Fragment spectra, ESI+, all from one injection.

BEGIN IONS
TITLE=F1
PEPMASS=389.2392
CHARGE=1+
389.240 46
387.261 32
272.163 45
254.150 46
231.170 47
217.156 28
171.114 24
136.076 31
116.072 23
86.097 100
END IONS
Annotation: C17H33N4O6+; most likely C17H32N4O6 as [M+H]+. No structure assigned. Class: Polypeptides. RT = 141 s.
Peaks:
  389.240: C17H33N4O6+ precursor
  254.150: C12H20N3O3+
  231.170: C11H23N2O3+
  171.114: C8H15N2O2+
  136.076: C8H10NO+
  86.097: C5H12N+

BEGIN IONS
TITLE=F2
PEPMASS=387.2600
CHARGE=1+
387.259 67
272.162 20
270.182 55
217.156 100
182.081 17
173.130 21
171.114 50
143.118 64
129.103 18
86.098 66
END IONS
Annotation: C18H35N4O5+; most likely C18H34N4O5 as [M+H]+. No structure assigned. Class: Polypeptides. RT = 142 s.
Peaks:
  387.259: C18H35N4O5+ precursor
  272.162: C12H22N3O4+
  270.182: C13H24N3O3+
  217.156: C10H21N2O3+
  182.081: C9H12NO3+
  171.114: C8H15N2O2+
  143.118: C7H15N2O+
  129.103: C6H13N2O+

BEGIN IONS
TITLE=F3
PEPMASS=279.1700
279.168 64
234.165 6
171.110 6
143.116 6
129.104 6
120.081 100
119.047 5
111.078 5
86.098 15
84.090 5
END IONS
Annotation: Unassigned. RT = 153 s

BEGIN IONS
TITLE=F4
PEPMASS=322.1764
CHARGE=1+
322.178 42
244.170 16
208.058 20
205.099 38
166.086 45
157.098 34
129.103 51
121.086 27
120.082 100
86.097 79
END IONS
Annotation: C16H24N3O4+; most likely C16H23N3O4 as [M+H]+. No structure assigned. RT = 154 s.
Peaks:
  322.178: C16H24N3O4+ precursor
  166.086: C9H12NO2+
  157.098: C7H13N2O2+
  129.103: C6H13N2O+
  120.082: C8H10N+
  86.097: C5H12N+

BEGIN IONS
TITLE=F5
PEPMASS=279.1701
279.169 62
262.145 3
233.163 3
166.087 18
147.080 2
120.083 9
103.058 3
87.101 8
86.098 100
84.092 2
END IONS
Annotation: Unassigned. RT = 155 s

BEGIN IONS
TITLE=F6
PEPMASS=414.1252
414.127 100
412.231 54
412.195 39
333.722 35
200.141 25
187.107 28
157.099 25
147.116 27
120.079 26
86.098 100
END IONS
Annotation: Unknown. RT = 155 s

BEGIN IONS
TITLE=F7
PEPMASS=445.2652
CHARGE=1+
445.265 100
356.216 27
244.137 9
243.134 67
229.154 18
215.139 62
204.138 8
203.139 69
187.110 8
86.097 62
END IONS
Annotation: C20H37N4O7+; most likely C20H36N4O7 as [M+H]+. No structure assigned. RT = 159 s.
Peaks:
  445.265: C20H37N4O7+ precursor
  243.134: C11H19N2O4+
  229.154: C11H21N2O3+
  215.139: C10H19N2O3+
  204.138: C13H18NO+
  203.139: C9H19N2O3+
  187.110: C11H13N3+•
  86.097: C5H12N+

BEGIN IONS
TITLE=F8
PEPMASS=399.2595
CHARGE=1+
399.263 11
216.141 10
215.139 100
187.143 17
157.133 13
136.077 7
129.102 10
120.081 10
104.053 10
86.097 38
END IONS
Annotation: C19H35N4O5+; most likely C19H34N4O5 as [M+H]+. No structure assigned. Class: Polypeptides. RT = 161 s.
Candidates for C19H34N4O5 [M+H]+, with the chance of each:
  CCC(C)C(N)C(=O)NC(C)C(=O)NC(C(=O)N1CCCC1C(=O)O)C(C)C 0.09
  CCC(C)C(NC(=O)C(C)N)C(=O)N1CCCC1C(=O)NC(C(=O)O)C(C)C (in silico) 0.04
  none of these 0.87
Peaks:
  399.263: C19H35N4O5+ precursor
  215.139: C10H19N2O3+
  136.077: C8H10NO+
  129.102: C6H13N2O+
  120.081: C8H10N+
  86.097: C5H12N+

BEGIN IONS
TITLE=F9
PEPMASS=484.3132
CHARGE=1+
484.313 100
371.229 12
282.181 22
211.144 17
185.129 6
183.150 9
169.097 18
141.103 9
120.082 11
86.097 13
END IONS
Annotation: C23H42N5O6+; most likely C23H41N5O6 as [M+H]+. No structure assigned. Class: Polypeptides. RT = 169 s.
Peaks:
  484.313: C23H42N5O6+ precursor
  371.229: C17H31N4O5+
  282.181: C14H24N3O3+
  211.144: C11H19N2O2+
  185.129: C9H17N2O2+
  183.150: C10H19N2O+
  169.097: C8H13N2O2+
  141.103: C7H13N2O+
  120.082: C8H10N+
  86.097: C5H12N+

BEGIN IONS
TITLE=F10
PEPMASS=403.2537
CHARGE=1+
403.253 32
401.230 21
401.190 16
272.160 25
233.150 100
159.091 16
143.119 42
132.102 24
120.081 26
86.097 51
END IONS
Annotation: C18H35N4O6+; most likely C18H34N4O6 as [M+H]+. No structure assigned. RT = 171 s.
Peaks:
  403.253: C18H35N4O6+ precursor
  272.160: C12H22N3O4+
  233.150: C10H21N2O4+
  159.091: C10H11N2+
  143.119: C7H15N2O+
  132.102: C6H14NO2+
  120.081: C8H10N+
  86.097: C5H12N+

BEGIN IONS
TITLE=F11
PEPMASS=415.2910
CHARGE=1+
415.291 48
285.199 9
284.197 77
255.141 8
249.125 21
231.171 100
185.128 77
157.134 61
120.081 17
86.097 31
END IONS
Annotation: C20H39N4O5+; most likely C20H38N4O5 as [M+H]+. No structure assigned. Class: Polypeptides. RT = 192 s.
Peaks:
  415.291: C20H39N4O5+ precursor
  284.197: C14H26N3O3+
  231.171: C11H23N2O3+
  185.128: C9H17N2O2+
  157.134: C8H17N2O+
  120.081: C8H10N+
  86.097: C5H12N+

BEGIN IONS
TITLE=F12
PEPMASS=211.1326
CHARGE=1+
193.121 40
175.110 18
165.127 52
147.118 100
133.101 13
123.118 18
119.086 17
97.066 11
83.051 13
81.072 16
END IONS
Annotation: Ion formula C12H19O3+; adduct and structure open. RT = 207 s.
Peaks:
  165.127: C11H17O+
  147.118: C11H15+
  133.101: C10H13+
  119.086: C9H11+

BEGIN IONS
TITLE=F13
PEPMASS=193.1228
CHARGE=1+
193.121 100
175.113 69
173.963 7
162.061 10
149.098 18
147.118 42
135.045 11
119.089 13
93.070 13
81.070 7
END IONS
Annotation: Ion formula C12H17O2+; adduct and structure open. RT = 208 s.
Peaks:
  193.121: C12H17O2+ precursor
  175.113: C12H15O+
  147.118: C11H15+
  135.045: C8H7O2+
  93.070: C7H9+
  81.070: C6H9+

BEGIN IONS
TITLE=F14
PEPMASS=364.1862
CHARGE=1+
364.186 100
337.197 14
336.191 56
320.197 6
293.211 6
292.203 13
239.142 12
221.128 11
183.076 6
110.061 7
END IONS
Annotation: Ion formula C18H26N3O5+; adduct and structure open. RT = 217 s.
Peaks:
  364.186: C18H26N3O5+ precursor
  336.191: C17H26N3O4+
  320.197: C17H26N3O3+
  292.203: C16H26N3O2+
  239.142: C15H17N3+•
  221.128: C12H17N2O2+
  183.076: C8H11N2O3+
  110.061: C6H8NO+

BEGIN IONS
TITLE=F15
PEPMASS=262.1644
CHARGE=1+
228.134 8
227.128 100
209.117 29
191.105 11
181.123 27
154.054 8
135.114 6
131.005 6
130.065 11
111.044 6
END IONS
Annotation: Ion formula C12H24NO5+; adduct and structure open. RT = 220 s.
Peaks:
  227.128: C12H19O4+
  209.117: C12H17O3+
  181.123: C11H17O2+
  130.065: C9H8N+
  111.044: C6H7O2+

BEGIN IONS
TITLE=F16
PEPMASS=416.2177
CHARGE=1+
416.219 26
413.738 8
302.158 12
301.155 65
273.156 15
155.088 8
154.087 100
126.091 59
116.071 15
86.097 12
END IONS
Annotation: C22H30N3O5+; most likely C22H29N3O5 as [M+H]+. No structure assigned. RT = 227 s.
Peaks:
  416.219: C22H30N3O5+ precursor
  301.155: C17H21N2O3+
  154.087: C8H12NO2+
  126.091: C7H12NO+
  116.071: C5H10NO2+
  86.097: C5H12N+

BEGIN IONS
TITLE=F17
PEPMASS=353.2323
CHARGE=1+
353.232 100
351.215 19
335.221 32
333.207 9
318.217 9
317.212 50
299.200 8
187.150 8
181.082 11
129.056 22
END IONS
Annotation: Ion formula C20H33O5+; adduct and structure open. Class: Prenol lipids. RT = 255 s.
Candidates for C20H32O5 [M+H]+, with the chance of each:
  Prostaglandin H2, CCCCCC(O)C=CC1C2CC(OO2)C1CC=CCCCC(=O)O 0.21
  none of these 0.79
Peaks:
  353.232: C20H33O5+ precursor
  335.221: C20H31O4+
  317.212: C20H29O3+
  299.200: C20H27O2+
  129.056: C6H9O3+

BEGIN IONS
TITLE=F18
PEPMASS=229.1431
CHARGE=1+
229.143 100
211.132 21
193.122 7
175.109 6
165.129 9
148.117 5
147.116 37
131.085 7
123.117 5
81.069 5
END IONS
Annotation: Ion formula C12H21O4+; adduct and structure open. RT = 260 s.
Peaks:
  229.143: C12H21O4+ precursor
  193.122: C12H17O2+
  147.116: C11H15+
  131.085: C10H11+
  123.117: C9H15+
  81.069: C6H9+

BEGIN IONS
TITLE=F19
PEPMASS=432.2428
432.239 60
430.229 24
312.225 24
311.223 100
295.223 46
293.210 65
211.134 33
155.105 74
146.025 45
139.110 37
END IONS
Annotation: Not annotated. RT = 294 s

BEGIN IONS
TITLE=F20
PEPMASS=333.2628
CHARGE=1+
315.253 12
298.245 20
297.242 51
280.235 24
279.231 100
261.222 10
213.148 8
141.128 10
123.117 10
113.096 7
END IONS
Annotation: C18H37O5+; most likely C18H36O5 as [M+H]+. No structure assigned. Class: Fatty Acyls. RT = 303 s.
Peaks:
  315.253: C18H35O4+
  297.242: C18H33O3+
  279.231: C18H31O2+
  261.222: C18H29O+
  141.128: C9H17O+
  123.117: C9H15+
  113.096: C7H13O+

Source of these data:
Sample origin: Mus musculus
Instrument: maXis
Time: 11 months
Extract: ethanol-water (9:1)
Treatment: high-fat diet
Method: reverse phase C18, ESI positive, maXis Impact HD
Health: NASH, obesity, HCC
Material: feces
Strain: C57Bl/6
Antibiotics: none
Genotype: wild type
Title: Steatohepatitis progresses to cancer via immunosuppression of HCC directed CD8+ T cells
